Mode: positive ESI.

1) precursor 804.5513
146.979 57
184.072 100
394.156 9
599.504 13 C42H65NO+•
621.482 36
622.482 12
625.516 10
745.477 21
746.484 7
804.551 19 precursor
-> Composition C44H80NNaO8P+; not identified further. Class: Glycerophospholipids. Retention time: 10.1 min.

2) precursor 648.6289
246.184 14 C16H24NO+
252.268 10 C17H34N+
264.267 100 C18H34N+
265.269 16
282.275 13
-> ceramide; Cer 18:1;O2/24:1; C42H81NO3; [M+H]+. Retention time: 11.5 min.

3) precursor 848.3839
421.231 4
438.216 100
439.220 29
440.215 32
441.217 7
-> No annotation. Retention time: 7.3 min.

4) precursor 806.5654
146.980 26
184.072 100 C5H15NO4P+
185.074 4
601.516 7 C39H69O4+
623.499 21
624.505 8
625.513 4
747.492 14 C43H72O8P+
748.495 6
806.565 15
-> Likely formula C46H80NO8P ([M+H]+, ion C46H81NO8P+). Class: Glycerophospholipids. Retention time: 8.0 min.

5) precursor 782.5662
146.980 53 C2H5NaO4P+
184.072 100
185.075 4
577.518 18
578.521 7
599.500 28 C39H67O4+
600.503 13
723.492 21 C39H73NaO8P+
724.499 10
782.565 26 precursor
-> Composition C42H82NNaO8P+; not identified further. Class: Glycerophospholipids. Retention time: 8.9 min.

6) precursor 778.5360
146.980 67
184.072 100 C5H15NO4P+
377.208 13
421.231 35 C20H38O7P+
577.516 12 C37H69O4+
595.467 19
599.500 22 C39H67O4+
719.465 12
723.493 20
778.533 15 precursor
-> Lipid PC 36:6 (C44H76NO8P, [M+H]+); chains and positions are not fixed. Retention time: 9.2 min.

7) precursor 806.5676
146.980 32
184.072 100 C5H15NO4P+
343.299 5 C24H39O+
450.217 13
621.485 9 C41H65O4+
622.482 5
625.514 7
745.475 6
749.506 5 C43H74O8P+
804.555 6
-> Likely formula C46H80NO8P ([M+H]+, ion C46H81NO8P+). Class: Glycerophospholipids. Retention time: 10.5 min.

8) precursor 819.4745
146.980 3
184.072 5
321.142 12 C12H27NaO6P+
421.230 100
422.234 19
423.237 3
-> Composition C36H78NaO14P2+; not identified further. Retention time: 7.8 min.

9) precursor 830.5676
146.980 100 C2H5NaO4P+
184.072 20
645.485 59 C43H65O4+
646.490 32
647.502 76 C43H67O4+
648.506 38
769.477 24
771.495 41
772.499 22 C43H74NaO8P+•
830.567 38 precursor
-> Lipid PC 38:5 (C46H82NO8P, [M+Na]+); chains and positions are not fixed. Retention time: 12.1 min.

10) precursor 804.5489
146.979 56
184.071 100 C9H12O4+•
599.499 13
621.484 44
622.485 18
625.513 8
745.476 23 C41H71NaO8P+
746.479 11
749.507 9
804.547 27 precursor
-> Composition C44H80NNaO8P+; not identified further. Retention time: 11.0 min.

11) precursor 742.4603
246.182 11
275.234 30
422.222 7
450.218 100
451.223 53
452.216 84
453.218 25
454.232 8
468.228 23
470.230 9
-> No annotation. Retention time: 9.5 min.

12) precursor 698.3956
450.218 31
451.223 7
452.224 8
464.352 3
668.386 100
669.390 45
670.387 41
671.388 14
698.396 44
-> Not annotated. Retention time: 9.0 min.

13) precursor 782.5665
146.980 21 C2H5NaO4P+
184.072 100
185.075 5
450.220 4
466.212 8
577.518 6
599.499 9
600.505 4
723.495 7
782.566 10 precursor
-> Composition C42H82NNaO8P+; not identified further. Class: Glycerophospholipids. Retention time: 10.0 min.

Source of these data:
Source given for the study: animalia
Acquired on: maXis
Preparation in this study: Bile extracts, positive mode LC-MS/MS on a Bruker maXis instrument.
Material: bile
Method: positive mode LC-MS/MS, maXis
Project: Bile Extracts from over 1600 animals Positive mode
